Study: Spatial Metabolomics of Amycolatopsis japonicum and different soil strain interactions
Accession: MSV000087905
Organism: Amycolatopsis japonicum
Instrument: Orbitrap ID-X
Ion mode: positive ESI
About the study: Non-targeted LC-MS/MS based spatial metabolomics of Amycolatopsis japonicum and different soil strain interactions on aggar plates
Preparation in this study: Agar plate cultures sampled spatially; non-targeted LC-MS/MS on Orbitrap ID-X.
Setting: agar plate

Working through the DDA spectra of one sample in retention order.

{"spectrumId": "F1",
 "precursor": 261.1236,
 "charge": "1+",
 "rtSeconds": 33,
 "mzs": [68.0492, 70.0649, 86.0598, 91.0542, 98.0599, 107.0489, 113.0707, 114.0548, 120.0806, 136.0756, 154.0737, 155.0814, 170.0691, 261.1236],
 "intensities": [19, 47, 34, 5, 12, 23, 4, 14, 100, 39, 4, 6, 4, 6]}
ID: The ion is C14H17N2O3+. Class: Carboxylic acids and derivatives. Confidence 1.00.
Peak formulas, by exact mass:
- 68.0492 C4H6N+
- 70.0649 C4H8N+
- 86.0598 C4H8NO+
- 91.0542 C7H7+
- 98.0599 C5H8NO+
- 107.0489 C7H7O+
- 114.0548 C5H8NO2+
- 120.0806 C8H10N+
- 136.0756 C8H10NO+
- 155.0814 C7H11N2O2+
- 261.1236 C14H17N2O3+ (precursor)

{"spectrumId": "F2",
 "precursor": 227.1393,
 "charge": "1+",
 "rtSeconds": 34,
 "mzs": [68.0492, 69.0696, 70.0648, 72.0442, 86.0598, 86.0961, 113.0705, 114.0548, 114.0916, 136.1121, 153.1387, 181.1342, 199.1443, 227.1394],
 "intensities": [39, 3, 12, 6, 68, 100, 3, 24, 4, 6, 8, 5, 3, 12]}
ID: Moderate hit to cyclo(L-Leu-L-4-Hyp), CC(C)CC1NC(=O)C2CC(O)CN2C1=O; C11H18N2O3 as [M+H]+. The formula is firmer than the structure.
Peak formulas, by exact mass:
- 68.0492 C4H6N+
- 69.0696 C5H9+
- 70.0648 C4H8N+
- 72.0442 C3H6NO+
- 86.0598 C4H8NO+
- 86.0961 C5H12N+
- 114.0548 C5H8NO2+
- 114.0916 C6H12NO+
- 136.1121 C9H14N+ (loss of C2H5NO3)
- 153.1387 C9H17N2+ (loss of C2H2O3)
- 181.1342 C10H17N2O+ (loss of CH2O2)
- 199.1443 C10H19N2O2+ (loss of CO)
- 227.1394 C11H19N2O3+ (precursor)

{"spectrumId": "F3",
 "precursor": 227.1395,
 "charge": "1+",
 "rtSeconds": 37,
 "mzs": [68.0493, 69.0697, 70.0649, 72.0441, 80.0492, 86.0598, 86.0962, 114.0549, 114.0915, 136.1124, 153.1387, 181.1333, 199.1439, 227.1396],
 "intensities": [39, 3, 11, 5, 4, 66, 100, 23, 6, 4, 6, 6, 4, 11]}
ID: Tentative: cyclo(L-Leu-L-4-Hyp) (C11H18N2O3, [M+H]+), CC(C)CC1NC(=O)C2CC(O)CN2C1=O, or a close isomer.
Peak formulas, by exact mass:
- 68.0493 C4H6N+
- 86.0598 C4H8NO+
- 86.0962 C5H12N+
- 114.0549 C5H8NO2+
- 114.0915 C6H12NO+
- 136.1124 C9H14N+ (loss of C2H5NO3)
- 153.1387 C9H17N2+ (loss of C2H2O3)
- 181.1333 C10H17N2O+ (loss of CH2O2)
- 199.1439 C10H19N2O2+ (loss of CO)
- 227.1396 C11H19N2O3+ (precursor)

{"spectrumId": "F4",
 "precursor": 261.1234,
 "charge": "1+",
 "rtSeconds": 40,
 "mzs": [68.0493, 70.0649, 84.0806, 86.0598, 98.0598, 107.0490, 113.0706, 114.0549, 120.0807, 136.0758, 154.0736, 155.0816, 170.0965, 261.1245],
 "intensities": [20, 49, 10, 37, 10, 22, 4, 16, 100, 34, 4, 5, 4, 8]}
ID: Ion C14H17N2O3+, likely [M+H]+ of C14H16N2O3; structure open. Class: Carboxylic acids and derivatives. Confidence 0.94.
Possible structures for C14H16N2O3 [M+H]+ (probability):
- 30% cyclo(Phe-4-Hyp), O=C1C(Cc2ccccc2)N=C(O)C2CC(O)CN12
- 27% cyclo(tyrosyl-prolyl), O=C1NC(Cc2ccc(O)cc2)C(=O)N2CCCC12
- 9% cyclo(-L-Phe-D-6-Hyp), O=C1C(Cc2ccccc2)N=C(O)C2(O)CCCN12
- 3% O=C1NC(Cc2ccccc2)C(=O)N2CCC(O)C12
- 31% not listed
Peak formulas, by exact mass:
- 68.0493 C4H6N+
- 70.0649 C4H8N+
- 84.0806 C5H10N+
- 86.0598 C4H8NO+
- 98.0598 C5H8NO+
- 107.0490 C7H7O+
- 114.0549 C5H8NO2+
- 120.0807 C8H10N+
- 136.0758 C8H10NO+
- 155.0816 C7H11N2O2+
- 261.1245 C14H17N2O3+ (precursor)

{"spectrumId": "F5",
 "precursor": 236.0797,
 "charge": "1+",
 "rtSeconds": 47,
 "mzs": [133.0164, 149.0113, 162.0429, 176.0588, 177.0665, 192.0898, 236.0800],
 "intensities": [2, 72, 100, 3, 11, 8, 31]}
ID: No annotation.

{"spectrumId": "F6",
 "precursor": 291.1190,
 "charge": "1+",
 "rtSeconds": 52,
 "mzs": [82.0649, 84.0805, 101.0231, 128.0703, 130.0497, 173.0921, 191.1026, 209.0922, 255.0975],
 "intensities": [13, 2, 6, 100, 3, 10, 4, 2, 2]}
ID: The ion is C11H19N2O7+. Class: Carboxylic acids and derivatives. Confidence 1.00.
Peak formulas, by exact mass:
- 82.0649 C5H8N+
- 101.0231 C4H5O3+
- 128.0703 C6H10NO2+
- 173.0921 C7H13N2O3+

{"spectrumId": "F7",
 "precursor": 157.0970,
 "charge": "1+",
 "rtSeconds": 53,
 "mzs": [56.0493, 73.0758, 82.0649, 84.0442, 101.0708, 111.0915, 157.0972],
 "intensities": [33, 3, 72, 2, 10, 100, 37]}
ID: Ion C7H13N2O2+, likely [M+H]+ of C7H12N2O2; structure open. Class: Carboxylic acids and derivatives. Confidence 0.99.
Possible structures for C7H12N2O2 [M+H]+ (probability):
- 15% 2-ethyl-1,4,5,6-tetrahydropyrimidine-6-carboxylic acid, CCC1=NCCC(C(=O)O)N1
- 5% 3,8-diazabicyclo[3.2.1]octane-2-carboxylic acid, O=C(O)C1NCC2CCC1N2
- 80% not listed
Peak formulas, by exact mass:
- 56.0493 C3H6N+
- 82.0649 C5H8N+ (loss of C2H5NO2)
- 101.0708 C4H9N2O+ (loss of C3H4O)
- 111.0915 C6H11N2+ (loss of CH2O2)
- 157.0972 C7H13N2O2+ (precursor)

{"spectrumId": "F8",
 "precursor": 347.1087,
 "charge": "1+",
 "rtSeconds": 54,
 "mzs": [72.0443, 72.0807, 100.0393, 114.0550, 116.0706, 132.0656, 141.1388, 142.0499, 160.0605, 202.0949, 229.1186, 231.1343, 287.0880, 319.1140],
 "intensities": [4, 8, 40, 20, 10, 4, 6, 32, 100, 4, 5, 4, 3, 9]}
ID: Best ion formula, uncertain: C13H19N2O9+. Confidence 0.56.
Peak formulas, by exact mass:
- 72.0807 C4H10N+
- 100.0393 C4H6NO2+
- 114.0550 C5H8NO2+
- 116.0706 C5H10NO2+
- 132.0656 C5H10NO3+
- 142.0499 C6H8NO3+
- 160.0605 C6H10NO4+
- 229.1186 C10H17N2O4+
- 319.1140 C12H19N2O8+ (loss of CO)

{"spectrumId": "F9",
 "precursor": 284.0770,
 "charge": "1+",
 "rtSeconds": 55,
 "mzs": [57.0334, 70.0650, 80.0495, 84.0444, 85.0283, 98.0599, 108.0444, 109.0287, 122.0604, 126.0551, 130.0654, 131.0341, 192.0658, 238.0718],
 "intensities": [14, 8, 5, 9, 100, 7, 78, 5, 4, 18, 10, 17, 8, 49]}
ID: The ion is C12H14NO7+. Confidence 0.99.
Peak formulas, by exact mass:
- 57.0334 C3H5O+
- 70.0650 C4H8N+
- 80.0495 C5H6N+
- 84.0444 C4H6NO+
- 85.0283 C4H5O2+
- 98.0599 C5H8NO+
- 108.0444 C6H6NO+
- 109.0287 C6H5O2+
- 122.0604 C7H8NO+
- 126.0551 C6H8NO2+
- 130.0654 C9H8N+
- 131.0341 C5H7O4+
- 192.0658 C10H10NO3+ (loss of C2H4O4)

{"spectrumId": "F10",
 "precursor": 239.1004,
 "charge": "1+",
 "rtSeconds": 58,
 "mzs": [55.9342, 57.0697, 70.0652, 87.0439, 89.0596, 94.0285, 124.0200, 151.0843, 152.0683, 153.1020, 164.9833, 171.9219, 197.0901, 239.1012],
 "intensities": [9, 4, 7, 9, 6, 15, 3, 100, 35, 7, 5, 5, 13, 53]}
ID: 2,5-Bis(acetylamino)pentanoic acid, CC(=O)NCCCC(NC(C)=O)C(=O)O; C9H16N2O4, [M+Na]+. No standard was run. Class: Carboxylic acids and derivatives. Confidence 0.92.
Possible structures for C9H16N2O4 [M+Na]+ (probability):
- 92% 2,5-Bis(acetylamino)pentanoic acid, CC(=O)NCCCC(NC(C)=O)C(=O)O
- 8% not listed
Peak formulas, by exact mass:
- 57.0697 C4H9+
- 70.0652 C4H8N+
- 87.0439 C4H7O2+
- 89.0596 C4H9O2+
- 94.0285 C5H4NO+
- 151.0843 C6H12N2NaO+ (loss of C3H4O3)
- 152.0683 C6H11NNaO2+ (loss of C3H5NO2)
- 153.1020 C8H13N2O+ (loss of CH3NaO3)
- 197.0901 C7H14N2NaO3+ (loss of C2H2O)
- 239.1012 C9H16N2NaO4+ (precursor)

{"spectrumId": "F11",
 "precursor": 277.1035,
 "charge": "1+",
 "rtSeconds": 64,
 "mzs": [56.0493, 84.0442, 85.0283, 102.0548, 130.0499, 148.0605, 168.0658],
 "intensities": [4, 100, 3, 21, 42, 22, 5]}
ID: Neutral formula C10H16N2O7 ([M+H]+); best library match .gamma.-Glutamyl-L-glutamic Acid, SMILES NC(CCC(=O)NC(CCC(=O)O)C(=O)O)C(=O)O. Compound class: Carboxylic acids and derivatives.
Peak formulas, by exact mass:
- 56.0493 C3H6N+
- 84.0442 C4H6NO+
- 85.0283 C4H5O2+
- 102.0548 C4H8NO2+
- 130.0499 C5H8NO3+
- 148.0605 C5H10NO4+
- 168.0658 C8H10NO3+

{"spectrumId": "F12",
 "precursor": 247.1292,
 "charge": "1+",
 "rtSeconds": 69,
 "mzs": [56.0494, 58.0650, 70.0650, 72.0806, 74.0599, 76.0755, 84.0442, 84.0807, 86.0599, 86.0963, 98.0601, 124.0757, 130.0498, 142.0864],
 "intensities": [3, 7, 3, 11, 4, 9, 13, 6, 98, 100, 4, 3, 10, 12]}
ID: Ion C10H19N2O5+, likely [M+H]+ of C10H18N2O5; structure open. Class: Carboxylic acids and derivatives. Confidence 0.99.
Possible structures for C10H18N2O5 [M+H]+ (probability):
- 19% CC(=O)NCCCC(=O)NC(C(=O)O)C(C)O (in silico)
- 81% not listed
Peak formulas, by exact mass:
- 58.0650 C3H8N+
- 72.0806 C4H10N+
- 76.0755 C3H10NO+
- 84.0442 C4H6NO+
- 84.0807 C5H10N+
- 86.0599 C4H8NO+
- 86.0963 C5H12N+
- 130.0498 C5H8NO3+
- 142.0864 C7H12NO2+

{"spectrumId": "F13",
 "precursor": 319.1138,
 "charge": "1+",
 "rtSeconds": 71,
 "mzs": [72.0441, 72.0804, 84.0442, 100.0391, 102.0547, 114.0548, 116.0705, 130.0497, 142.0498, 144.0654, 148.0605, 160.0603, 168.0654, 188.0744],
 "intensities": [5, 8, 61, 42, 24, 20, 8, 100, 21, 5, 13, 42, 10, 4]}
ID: Ion C12H19N2O8+, likely [M+H]+ of C12H18N2O8; structure open. Class: Carboxylic acids and derivatives. Confidence 0.97.
Possible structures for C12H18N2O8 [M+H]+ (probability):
- 15% CC(=O)NC(CCC(=O)NC(CCC(=O)O)C(=O)O)C(=O)O (in silico)
- 7% CC(=O)NC(CCC(=O)O)C(=O)NC(CCC(=O)O)C(=O)O
- 78% not listed
Peak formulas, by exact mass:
- 72.0441 C3H6NO+
- 72.0804 C4H10N+
- 84.0442 C4H6NO+
- 100.0391 C4H6NO2+
- 102.0547 C4H8NO2+
- 114.0548 C5H8NO2+
- 116.0705 C5H10NO2+
- 130.0497 C5H8NO3+
- 142.0498 C6H8NO3+
- 144.0654 C6H10NO3+
- 148.0605 C5H10NO4+
- 160.0603 C6H10NO4+
- 168.0654 C8H10NO3+

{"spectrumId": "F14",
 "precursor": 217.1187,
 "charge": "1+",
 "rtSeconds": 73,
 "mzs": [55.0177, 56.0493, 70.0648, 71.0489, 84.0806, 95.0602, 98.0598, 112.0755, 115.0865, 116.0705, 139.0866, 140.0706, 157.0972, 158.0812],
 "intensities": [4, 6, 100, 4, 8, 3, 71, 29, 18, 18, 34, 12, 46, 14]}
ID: Ion C9H17N2O4+, likely [M+H]+ of C9H16N2O4; structure open. Class: Carboxylic acids and derivatives. Confidence 0.99.
Possible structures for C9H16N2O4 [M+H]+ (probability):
- 36% 2,5-Bis(acetylamino)pentanoic acid, CC(=O)NCCCC(NC(C)=O)C(=O)O
- 3% 5-amino-2-(diacetylamino)pentanoic acid, CC(=O)N(C(C)=O)C(CCCN)C(=O)O
- 61% not listed
Peak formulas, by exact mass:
- 56.0493 C3H6N+
- 70.0648 C4H8N+
- 84.0806 C5H10N+
- 98.0598 C5H8NO+
- 112.0755 C6H10NO+
- 115.0865 C5H11N2O+
- 116.0705 C5H10NO2+
- 139.0866 C7H11N2O+ (loss of C2H6O3)
- 140.0706 C7H10NO2+ (loss of C2H7NO2)
- 157.0972 C7H13N2O2+ (loss of C2H4O2)
- 158.0812 C7H12NO3+ (loss of C2H5NO)

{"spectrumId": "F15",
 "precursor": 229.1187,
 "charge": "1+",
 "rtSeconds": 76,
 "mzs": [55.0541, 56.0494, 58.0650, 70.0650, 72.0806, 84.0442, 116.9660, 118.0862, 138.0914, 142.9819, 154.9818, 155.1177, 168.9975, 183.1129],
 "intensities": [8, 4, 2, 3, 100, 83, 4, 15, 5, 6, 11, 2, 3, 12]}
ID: The ion is C10H17N2O4+. Confidence 1.00.
Possible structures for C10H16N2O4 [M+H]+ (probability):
- 29% Pyroglutamylvaline, CC(C)C(NC(=O)C1CCC(=O)N1)C(=O)O
- 7% 3-(3,6-dioxo-5-propan-2-ylpiperazin-2-yl)propanoic acid, CC(C)C1NC(=O)C(CCC(=O)O)NC1=O
- 64% not listed
Peak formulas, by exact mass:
- 55.0541 C4H7+
- 72.0806 C4H10N+
- 84.0442 C4H6NO+
- 118.0862 C5H12NO2+
- 138.0914 C8H12NO+ (loss of C2H5NO3)
- 183.1129 C9H15N2O2+ (loss of CH2O2)

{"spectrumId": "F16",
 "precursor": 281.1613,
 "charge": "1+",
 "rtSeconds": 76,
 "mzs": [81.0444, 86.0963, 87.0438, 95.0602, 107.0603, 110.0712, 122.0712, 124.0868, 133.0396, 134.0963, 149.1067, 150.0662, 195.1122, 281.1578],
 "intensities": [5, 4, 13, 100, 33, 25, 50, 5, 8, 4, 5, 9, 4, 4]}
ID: Ion C13H21N4O3+, likely [M+H]+ of C13H20N4O3; structure open. Class: Carboxylic acids and derivatives. Confidence 0.95.
Peak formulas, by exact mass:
- 81.0444 C4H5N2+
- 87.0438 C4H7O2+
- 95.0602 C5H7N2+
- 107.0603 C6H7N2+
- 110.0712 C5H8N3+
- 122.0712 C6H8N3+
- 124.0868 C6H10N3+
- 133.0396 C7H5N2O+
- 149.1067 C9H13N2+
- 150.0662 C7H8N3O+
- 195.1122 C10H15N2O2+ (loss of C3H6N2O)
- 281.1578 C13H21N4O3+ (precursor)

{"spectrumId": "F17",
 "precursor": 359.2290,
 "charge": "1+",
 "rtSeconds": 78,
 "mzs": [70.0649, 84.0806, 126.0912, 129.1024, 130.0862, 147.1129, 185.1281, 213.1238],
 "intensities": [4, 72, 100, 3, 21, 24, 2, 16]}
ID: Ion C16H31N4O5+, likely [M+H]+ of C16H30N4O5; structure open. Confidence 0.97.
Possible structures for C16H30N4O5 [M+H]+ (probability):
- 15% CC(=O)NCCCCC(NC(C)=O)C(=O)NCCCCC(N)C(=O)O (in silico)
- 7% CC(=O)NCCCCC(NC(C)=O)C(=O)NC(CCCCN)C(=O)O (in silico)
- 78% not listed
Peak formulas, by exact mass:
- 70.0649 C4H8N+
- 84.0806 C5H10N+
- 126.0912 C7H12NO+
- 130.0862 C6H12NO2+
- 147.1129 C6H15N2O2+
- 213.1238 C10H17N2O3+

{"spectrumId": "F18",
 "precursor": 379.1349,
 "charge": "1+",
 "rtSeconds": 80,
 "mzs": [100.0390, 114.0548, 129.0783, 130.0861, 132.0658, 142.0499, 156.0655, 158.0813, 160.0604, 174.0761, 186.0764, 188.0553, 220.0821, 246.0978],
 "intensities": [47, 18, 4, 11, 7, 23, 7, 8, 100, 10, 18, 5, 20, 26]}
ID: Ion C14H23N2O10+, likely [M+H]+ of C14H22N2O10; structure open. Class: Carboxylic acids and derivatives. Confidence 0.98.
Peak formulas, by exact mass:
- 100.0390 C4H6NO2+
- 114.0548 C5H8NO2+
- 130.0861 C6H12NO2+
- 132.0658 C5H10NO3+
- 142.0499 C6H8NO3+
- 156.0655 C7H10NO3+
- 158.0813 C7H12NO3+
- 160.0604 C6H10NO4+
- 174.0761 C7H12NO4+
- 186.0764 C8H12NO4+
- 188.0553 C7H10NO5+
- 220.0821 C8H14NO6+
- 246.0978 C10H16NO6+

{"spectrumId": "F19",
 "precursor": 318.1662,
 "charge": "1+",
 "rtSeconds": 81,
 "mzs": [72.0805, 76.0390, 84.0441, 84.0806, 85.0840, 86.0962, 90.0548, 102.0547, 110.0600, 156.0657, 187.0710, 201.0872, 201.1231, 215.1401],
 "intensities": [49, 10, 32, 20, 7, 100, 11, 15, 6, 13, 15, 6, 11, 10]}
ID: Ion C13H24N3O6+, likely [M+H]+ of C13H23N3O6; structure open. Confidence 0.95.
Peak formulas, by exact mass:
- 72.0805 C4H10N+
- 76.0390 C2H6NO2+
- 84.0441 C4H6NO+
- 84.0806 C5H10N+
- 86.0962 C5H12N+
- 90.0548 C3H8NO2+
- 102.0547 C4H8NO2+
- 110.0600 C6H8NO+
- 156.0657 C7H10NO3+
- 187.0710 C7H11N2O4+
- 201.0872 C8H13N2O4+
- 201.1231 C9H17N2O3+

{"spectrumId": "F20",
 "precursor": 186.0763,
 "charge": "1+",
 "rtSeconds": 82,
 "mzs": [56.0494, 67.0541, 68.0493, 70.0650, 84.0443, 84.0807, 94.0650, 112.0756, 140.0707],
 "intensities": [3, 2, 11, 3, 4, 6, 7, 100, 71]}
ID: The ion is C8H12NO4+. Confidence 1.00.
Peak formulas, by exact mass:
- 68.0493 C4H6N+
- 84.0443 C4H6NO+
- 84.0807 C5H10N+
- 94.0650 C6H8N+ (loss of C2H4O4)
- 112.0756 C6H10NO+ (loss of C2H2O3)
- 140.0707 C7H10NO2+ (loss of CH2O2)

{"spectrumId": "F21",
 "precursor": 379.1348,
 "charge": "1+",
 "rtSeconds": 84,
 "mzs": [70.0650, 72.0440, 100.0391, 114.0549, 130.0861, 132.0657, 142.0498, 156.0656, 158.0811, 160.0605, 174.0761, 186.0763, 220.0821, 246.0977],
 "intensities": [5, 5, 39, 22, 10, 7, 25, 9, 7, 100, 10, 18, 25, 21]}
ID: Ion C14H23N2O10+, likely [M+H]+ of C14H22N2O10; structure open. Class: Carboxylic acids and derivatives. Confidence 0.98.
Peak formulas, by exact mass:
- 70.0650 C4H8N+
- 72.0440 C3H6NO+
- 100.0391 C4H6NO2+
- 114.0549 C5H8NO2+
- 130.0861 C6H12NO2+
- 132.0657 C5H10NO3+
- 142.0498 C6H8NO3+
- 156.0656 C7H10NO3+
- 158.0811 C7H12NO3+
- 160.0605 C6H10NO4+
- 174.0761 C7H12NO4+
- 186.0763 C8H12NO4+
- 220.0821 C8H14NO6+
- 246.0977 C10H16NO6+

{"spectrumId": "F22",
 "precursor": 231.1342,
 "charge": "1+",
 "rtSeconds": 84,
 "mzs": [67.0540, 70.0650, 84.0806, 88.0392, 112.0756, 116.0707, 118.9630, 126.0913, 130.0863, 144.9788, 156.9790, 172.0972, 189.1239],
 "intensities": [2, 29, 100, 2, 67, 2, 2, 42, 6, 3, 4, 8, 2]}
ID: Ion C10H19N2O4+, likely [M+H]+ of C10H18N2O4; structure open. Confidence 0.98.
Possible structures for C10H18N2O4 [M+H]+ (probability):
- 43% N,N'-Diacetyl-lysine, CC(=O)NCCCCC(NC(C)=O)C(=O)O
- 57% not listed
Peak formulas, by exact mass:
- 70.0650 C4H8N+
- 84.0806 C5H10N+
- 112.0756 C6H10NO+
- 126.0913 C7H12NO+
- 130.0863 C6H12NO2+
- 172.0972 C8H14NO3+ (loss of C2H5NO)

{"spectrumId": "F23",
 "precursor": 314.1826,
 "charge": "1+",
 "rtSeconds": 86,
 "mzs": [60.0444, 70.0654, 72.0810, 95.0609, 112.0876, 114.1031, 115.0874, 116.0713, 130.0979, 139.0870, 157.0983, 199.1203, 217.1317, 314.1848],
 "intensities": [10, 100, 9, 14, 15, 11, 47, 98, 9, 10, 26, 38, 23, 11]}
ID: Ion C13H24N5O4+, likely [M+H]+ of C13H23N5O4; structure open. Class: Polypeptides. Confidence 0.98.
Possible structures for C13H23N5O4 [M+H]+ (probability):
- 21% CC(=O)NC(CCCNC(=N)N)C(=O)N1CCCC1C(=O)O (in silico)
- 79% not listed
Peak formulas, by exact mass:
- 60.0444 C2H6NO+
- 70.0654 C4H8N+
- 72.0810 C4H10N+
- 95.0609 C5H7N2+
- 112.0876 C5H10N3+
- 114.1031 C5H12N3+
- 115.0874 C5H11N2O+
- 116.0713 C5H10NO2+
- 130.0979 C5H12N3O+
- 139.0870 C7H11N2O+
- 314.1848 C13H24N5O4+ (precursor)

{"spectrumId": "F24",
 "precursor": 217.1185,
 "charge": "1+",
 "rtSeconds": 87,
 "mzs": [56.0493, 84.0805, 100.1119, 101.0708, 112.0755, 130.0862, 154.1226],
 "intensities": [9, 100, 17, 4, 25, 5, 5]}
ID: Ion C9H17N2O4+, likely [M+H]+ of C9H16N2O4; structure open. Class: Carboxylic acids and derivatives. Confidence 0.96.
Possible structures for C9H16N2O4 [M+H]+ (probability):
- 8% 2,5-Bis(acetylamino)pentanoic acid, CC(=O)NCCCC(NC(C)=O)C(=O)O
- 3% CCC(=O)NCCC(NC(C)=O)C(=O)O (in silico)
- 89% not listed
Peak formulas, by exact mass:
- 56.0493 C3H6N+
- 84.0805 C5H10N+
- 100.1119 C6H14N+
- 101.0708 C4H9N2O+
- 112.0755 C6H10NO+
- 130.0862 C6H12NO2+ (loss of C3H5NO2)

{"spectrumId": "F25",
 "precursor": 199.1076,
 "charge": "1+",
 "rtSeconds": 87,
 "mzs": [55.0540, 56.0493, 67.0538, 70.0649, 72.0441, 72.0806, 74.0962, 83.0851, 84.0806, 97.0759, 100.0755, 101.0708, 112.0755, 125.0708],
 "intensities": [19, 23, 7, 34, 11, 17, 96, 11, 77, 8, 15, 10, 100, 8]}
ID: The ion is C9H15N2O3+. Confidence 0.99.
Peak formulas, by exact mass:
- 55.0540 C4H7+
- 56.0493 C3H6N+
- 67.0538 C5H7+
- 70.0649 C4H8N+
- 72.0441 C3H6NO+
- 72.0806 C4H10N+
- 74.0962 C4H12N+
- 83.0851 C6H11+
- 84.0806 C5H10N+
- 97.0759 C5H9N2+
- 100.0755 C5H10NO+ (loss of C4H5NO2)
- 101.0708 C4H9N2O+ (loss of C5H6O2)
- 112.0755 C6H10NO+ (loss of C3H5NO2)
- 125.0708 C6H9N2O+ (loss of C3H6O2)

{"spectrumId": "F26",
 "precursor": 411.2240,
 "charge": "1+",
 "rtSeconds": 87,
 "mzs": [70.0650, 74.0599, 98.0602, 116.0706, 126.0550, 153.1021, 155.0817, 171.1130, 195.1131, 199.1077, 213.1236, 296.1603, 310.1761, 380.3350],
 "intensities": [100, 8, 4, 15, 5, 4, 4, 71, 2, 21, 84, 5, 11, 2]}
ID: Ion C19H31N4O6+, likely [M+H]+ of C19H30N4O6; structure open. Confidence 1.00.
Possible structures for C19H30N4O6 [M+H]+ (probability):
- 22% CC(O)C(N)C(=O)N1CCCC1C(=O)N1CCCC1C(=O)N1CCCC1C(=O)O (in silico)
- 78% not listed
Peak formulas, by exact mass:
- 70.0650 C4H8N+
- 74.0599 C3H8NO+
- 98.0602 C5H8NO+
- 116.0706 C5H10NO2+
- 126.0550 C6H8NO2+
- 171.1130 C8H15N2O2+
- 199.1077 C9H15N2O3+
- 213.1236 C10H17N2O3+
- 296.1603 C14H22N3O4+
- 310.1761 C15H24N3O4+

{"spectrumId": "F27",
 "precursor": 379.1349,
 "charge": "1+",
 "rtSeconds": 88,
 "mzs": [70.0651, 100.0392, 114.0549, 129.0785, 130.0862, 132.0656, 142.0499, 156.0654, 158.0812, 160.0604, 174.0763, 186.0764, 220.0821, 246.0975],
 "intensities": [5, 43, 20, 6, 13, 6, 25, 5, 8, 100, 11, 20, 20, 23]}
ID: Ion C14H23N2O10+, likely [M+H]+ of C14H22N2O10; structure open. Class: Carboxylic acids and derivatives. Confidence 0.98.
Peak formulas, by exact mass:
- 70.0651 C4H8N+
- 100.0392 C4H6NO2+
- 114.0549 C5H8NO2+
- 130.0862 C6H12NO2+
- 132.0656 C5H10NO3+
- 142.0499 C6H8NO3+
- 156.0654 C7H10NO3+
- 158.0812 C7H12NO3+
- 160.0604 C6H10NO4+
- 174.0763 C7H12NO4+
- 186.0764 C8H12NO4+
- 220.0821 C8H14NO6+
- 246.0975 C10H16NO6+

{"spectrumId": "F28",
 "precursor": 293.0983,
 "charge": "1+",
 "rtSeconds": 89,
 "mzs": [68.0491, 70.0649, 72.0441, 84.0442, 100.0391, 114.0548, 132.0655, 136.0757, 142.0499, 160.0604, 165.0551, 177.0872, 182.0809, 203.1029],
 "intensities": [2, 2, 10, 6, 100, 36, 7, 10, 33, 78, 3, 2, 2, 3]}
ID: EDDS, C10H16N2O8, [M+H]+, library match (level 2). SMILES O=C(O)CC(NCCNC(CC(=O)O)C(=O)O)C(=O)O. Belongs to Carboxylic acids and derivatives.
Peak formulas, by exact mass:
- 68.0491 C4H6N+
- 70.0649 C4H8N+
- 72.0441 C3H6NO+
- 100.0391 C4H6NO2+
- 114.0548 C5H8NO2+
- 132.0655 C5H10NO3+
- 142.0499 C6H8NO3+
- 160.0604 C6H10NO4+
- 177.0872 C6H13N2O4+
- 203.1029 C8H15N2O4+ (loss of C2H2O4)

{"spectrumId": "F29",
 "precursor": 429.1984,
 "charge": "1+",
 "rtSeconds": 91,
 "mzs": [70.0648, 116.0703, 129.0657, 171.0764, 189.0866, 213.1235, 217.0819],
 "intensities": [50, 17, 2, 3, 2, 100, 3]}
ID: Ion C18H29N4O8+, likely [M+H]+ of C18H28N4O8; structure open. Class: Polypeptides. Confidence 0.99.
Possible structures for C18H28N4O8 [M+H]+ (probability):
- 15% CC(O)C(N)C(=O)NC(CC(=O)O)C(=O)N1CCCC1C(=O)N1CCCC1C(=O)O (in silico)
- 4% CC(O)C(NC(=O)C(N)CC(=O)O)C(=O)N1CCCC1C(=O)N1CCCC1C(=O)O (in silico)
- 81% not listed
Peak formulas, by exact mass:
- 70.0648 C4H8N+
- 116.0703 C5H10NO2+
- 213.1235 C10H17N2O3+

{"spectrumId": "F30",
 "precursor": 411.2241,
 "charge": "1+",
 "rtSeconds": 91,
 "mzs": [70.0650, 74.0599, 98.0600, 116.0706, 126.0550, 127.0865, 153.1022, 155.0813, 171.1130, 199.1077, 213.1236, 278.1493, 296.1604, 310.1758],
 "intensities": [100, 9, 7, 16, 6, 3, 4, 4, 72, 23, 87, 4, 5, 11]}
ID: Ion C19H31N4O6+, likely [M+H]+ of C19H30N4O6; structure open. Class: Polypeptides. Confidence 1.00.
Possible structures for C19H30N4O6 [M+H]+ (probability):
- 22% CC(O)C(N)C(=O)N1CCCC1C(=O)N1CCCC1C(=O)N1CCCC1C(=O)O (in silico)
- 78% not listed
Peak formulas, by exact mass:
- 70.0650 C4H8N+
- 74.0599 C3H8NO+
- 98.0600 C5H8NO+
- 116.0706 C5H10NO2+
- 126.0550 C6H8NO2+
- 155.0813 C7H11N2O2+
- 171.1130 C8H15N2O2+
- 199.1077 C9H15N2O3+
- 213.1236 C10H17N2O3+
- 296.1604 C14H22N3O4+
- 310.1758 C15H24N3O4+
